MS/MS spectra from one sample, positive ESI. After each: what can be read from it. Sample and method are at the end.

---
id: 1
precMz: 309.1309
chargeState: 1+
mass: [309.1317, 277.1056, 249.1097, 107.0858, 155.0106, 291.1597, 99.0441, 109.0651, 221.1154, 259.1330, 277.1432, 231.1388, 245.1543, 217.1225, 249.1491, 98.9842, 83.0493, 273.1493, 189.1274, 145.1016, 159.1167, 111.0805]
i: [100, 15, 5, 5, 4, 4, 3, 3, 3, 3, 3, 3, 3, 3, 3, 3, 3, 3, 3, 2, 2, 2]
label: ["C14H22NaO6+ (precursor)", "C13H18NaO5+", "C12H18NaO4+", "C8H11+", null, null, "C5H7O2+", "C7H9O+", "C11H18NaO3+", null, null, null, null, "C14H17O2+", null, null, "C5H7O+", null, "C13H17O+", "C11H13+", "C12H15+", "C7H11O+"]
Annotation: The ion is C14H22NaO6+. tR 7.4 min.
Candidates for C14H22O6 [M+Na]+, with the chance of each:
  (6-acetyloxy-3,6-dimethyl-2,7-dioxooctan-3-yl) acetate, CC(=O)OC(C)(CCC(C)(OC(C)=O)C(C)=O)C(C)=O, p=19%
  COC(=O)C(=CCCCCCOC(C)=O)C(C)C(=O)O (in silico), p=3%
  not listed, p=78%

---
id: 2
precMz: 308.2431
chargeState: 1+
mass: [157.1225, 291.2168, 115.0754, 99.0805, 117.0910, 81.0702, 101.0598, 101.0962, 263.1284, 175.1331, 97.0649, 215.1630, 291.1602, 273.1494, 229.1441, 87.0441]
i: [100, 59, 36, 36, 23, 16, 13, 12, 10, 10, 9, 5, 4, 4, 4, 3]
label: ["C9H17O2+", "C15H31O5+", "C6H11O2+", "C6H11O+", "C6H13O2+", "C6H9+", "C5H9O2+", "C6H13O+", null, "C9H19O3+", "C6H9O+", null, null, null, null, null]
Annotation: Likely formula C15H30O5 ([M+NH4]+, ion C15H34NO5+). tR 7.6 min.

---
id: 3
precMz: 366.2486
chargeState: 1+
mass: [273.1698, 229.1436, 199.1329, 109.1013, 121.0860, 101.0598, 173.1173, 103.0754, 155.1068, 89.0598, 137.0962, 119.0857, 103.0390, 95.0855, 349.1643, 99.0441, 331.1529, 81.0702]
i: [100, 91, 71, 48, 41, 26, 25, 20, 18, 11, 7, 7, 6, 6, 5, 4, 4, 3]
label: ["C14H25O5+", null, "C11H19O3+", "C8H13+", "C5H13O3+", "C5H9O2+", "C9H17O3+", "C5H11O2+", "C9H15O2+", "C4H9O2+", "C9H13O+", "C9H11+", "C4H7O3+", "C7H11+", null, "C5H7O2+", null, null]
Annotation: Likely formula C17H32O7 ([M+NH4]+, ion C17H36NO7+). tR 7.6 min.

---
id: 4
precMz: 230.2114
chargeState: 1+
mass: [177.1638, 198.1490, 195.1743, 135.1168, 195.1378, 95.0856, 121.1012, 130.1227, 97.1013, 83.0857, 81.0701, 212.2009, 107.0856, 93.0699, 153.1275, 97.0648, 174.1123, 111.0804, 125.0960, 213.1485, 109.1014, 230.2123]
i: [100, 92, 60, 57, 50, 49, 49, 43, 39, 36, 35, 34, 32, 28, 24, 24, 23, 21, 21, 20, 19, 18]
label: ["C13H21+", null, "C13H23O+", "C10H15+", null, "C7H11+", "C9H13+", "C7H16NO+", "C7H13+", "C6H11+", "C6H9+", "C13H26NO+", "C8H11+", "C7H9+", "C10H17O+", "C6H9O+", null, "C7H11O+", "C8H13O+", null, "C8H13+", "C13H28NO2+ (precursor)"]
Annotation: The ion is C13H28NO2+. tR 7.7 min.

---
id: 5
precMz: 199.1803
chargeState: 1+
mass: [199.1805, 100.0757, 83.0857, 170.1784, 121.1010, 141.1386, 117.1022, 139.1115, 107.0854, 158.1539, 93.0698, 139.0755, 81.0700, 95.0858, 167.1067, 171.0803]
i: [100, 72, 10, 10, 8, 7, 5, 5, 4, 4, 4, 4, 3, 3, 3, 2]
label: ["C11H23N2O+ (precursor)", "C5H10NO+", "C6H11+", null, "C9H13+", "C8H17N2+", "C5H13N2O+", "C9H15O+", "C8H11+", "C9H20NO+", "C7H9+", null, "C6H9+", "C7H11+", null, null]
Annotation: Likely formula C11H22N2O ([M+H]+, ion C11H23N2O+). tR 7.7 min.

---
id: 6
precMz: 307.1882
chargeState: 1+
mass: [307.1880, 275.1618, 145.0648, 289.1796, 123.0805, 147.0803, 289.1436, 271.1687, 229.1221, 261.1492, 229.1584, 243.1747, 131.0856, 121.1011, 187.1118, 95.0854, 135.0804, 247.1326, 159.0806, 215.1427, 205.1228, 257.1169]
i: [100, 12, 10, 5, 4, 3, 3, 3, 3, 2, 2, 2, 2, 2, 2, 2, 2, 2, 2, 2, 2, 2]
label: ["C16H28NaO4+ (precursor)", "C15H24NaO3+", "C10H9O+", null, "C8H11O+", "C10H11O+", null, null, null, null, "C16H21O+", null, "C10H11+", "C9H13+", "C13H15O+", "C7H11+", "C9H11O+", null, "C11H11O+", "C15H19O+", "C13H17O2+", null]
Annotation: The ion is C16H28NaO4+. This ion alone may not settle the call. tR 7.8 min.

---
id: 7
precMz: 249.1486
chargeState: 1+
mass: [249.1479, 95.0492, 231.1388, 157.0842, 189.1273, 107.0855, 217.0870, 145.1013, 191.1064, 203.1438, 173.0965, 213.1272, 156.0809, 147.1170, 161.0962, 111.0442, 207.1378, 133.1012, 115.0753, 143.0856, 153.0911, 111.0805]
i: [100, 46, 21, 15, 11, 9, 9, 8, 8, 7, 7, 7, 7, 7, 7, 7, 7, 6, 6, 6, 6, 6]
label: ["C15H21O3+ (precursor)", "C6H7O+", "C15H19O2+", null, "C13H17O+", "C8H11+", null, "C11H13+", "C12H15O2+", "C14H19O+", "C12H13O+", "C15H17O+", null, "C11H15+", "C11H13O+", "C6H7O2+", "C13H19O2+", "C10H13+", "C6H11O2+", "C11H11+", "C9H13O2+", "C7H11O+"]
Annotation: The ion is C15H21O3+. tR 7.8 min.

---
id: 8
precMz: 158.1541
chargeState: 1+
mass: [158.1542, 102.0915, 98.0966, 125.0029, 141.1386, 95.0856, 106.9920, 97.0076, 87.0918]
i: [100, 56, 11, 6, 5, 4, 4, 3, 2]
label: ["C9H20NO+ (precursor)", "C5H12NO+", "C6H12N+", null, null, "C7H11+", null, null, null]
Annotation: The ion is C9H20NO+. tR 7.9 min.

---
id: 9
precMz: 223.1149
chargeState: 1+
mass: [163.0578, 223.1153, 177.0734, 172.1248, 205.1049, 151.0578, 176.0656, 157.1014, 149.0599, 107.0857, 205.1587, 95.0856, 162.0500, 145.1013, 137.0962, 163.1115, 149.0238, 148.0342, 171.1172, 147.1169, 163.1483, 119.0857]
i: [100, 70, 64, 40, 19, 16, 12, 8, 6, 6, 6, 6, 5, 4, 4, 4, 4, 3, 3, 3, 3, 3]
label: ["C10H11S+", "C13H19OS+ (precursor)", "C11H13S+", "C13H16+•", "C13H17S+", "C9H11S+", "C11H12S+•", "C12H13+", null, "C8H11+", null, "C7H11+", null, "C11H13+", null, null, null, null, null, null, null, null]
Annotation: Likely formula C13H18OS ([M+H]+, ion C13H19OS+). Likely class: Thiophenols. tR 8.1 min.

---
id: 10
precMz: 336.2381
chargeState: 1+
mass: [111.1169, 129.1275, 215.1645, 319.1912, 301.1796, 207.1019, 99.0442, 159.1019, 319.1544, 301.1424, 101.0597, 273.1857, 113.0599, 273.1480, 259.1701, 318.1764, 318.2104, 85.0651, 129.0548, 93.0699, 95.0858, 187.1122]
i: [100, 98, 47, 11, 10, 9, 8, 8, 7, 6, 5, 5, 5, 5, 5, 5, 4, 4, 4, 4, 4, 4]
label: ["C8H15+", "C8H17O+", "C12H23O3+", null, null, null, "C5H7O2+", "C8H15O3+", null, null, "C5H9O2+", null, "C6H9O2+", null, null, null, null, "C5H9O+", "C6H9O3+", "C7H9+", "C7H11+", null]
Annotation: Likely formula C16H30O6 ([M+NH4]+, ion C16H34NO6+). tR 8.4 min.

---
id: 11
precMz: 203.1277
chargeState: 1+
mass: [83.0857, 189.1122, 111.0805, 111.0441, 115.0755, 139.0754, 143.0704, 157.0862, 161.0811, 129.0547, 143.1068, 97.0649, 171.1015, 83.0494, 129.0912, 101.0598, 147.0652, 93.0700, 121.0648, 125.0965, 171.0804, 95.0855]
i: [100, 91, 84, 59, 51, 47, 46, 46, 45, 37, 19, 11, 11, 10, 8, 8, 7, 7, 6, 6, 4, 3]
label: ["C6H11+", "C9H17O4+", "C7H11O+", "C6H7O2+", "C6H11O2+", "C8H11O2+", "C7H11O3+", "C8H13O3+", "C7H13O4+", "C6H9O3+", "C8H15O2+", "C6H9O+", "C9H15O3+", "C5H7O+", "C7H13O2+", "C5H9O2+", "C6H11O4+", "C7H9+", "C8H9O+", "C8H13O+", null, null]
Annotation: Likely formula C10H18O4 ([M+H]+, ion C10H19O4+). tR 8.4 min.

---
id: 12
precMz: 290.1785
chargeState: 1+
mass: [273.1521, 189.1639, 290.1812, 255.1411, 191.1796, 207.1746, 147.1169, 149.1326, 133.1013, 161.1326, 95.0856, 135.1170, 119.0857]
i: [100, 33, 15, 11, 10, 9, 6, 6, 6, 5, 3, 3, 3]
label: ["C14H25O3S+", "C14H21+", "C14H28NO3S+ (precursor)", "C14H23O2S+", "C14H23+", "C14H23O+", "C11H15+", "C11H17+", "C10H13+", "C12H17+", null, null, null]
Annotation: Likely formula C14H24O3S ([M+NH4]+, ion C14H28NO3S+). tR 8.5 min.

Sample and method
Source given for the study: environmental samples
MS platform: Q Exactive
Setting: coral reef
Material: reef water dissolved organic matter
Project: Moorea2021 Diel PearlJam Recharge
MassIVE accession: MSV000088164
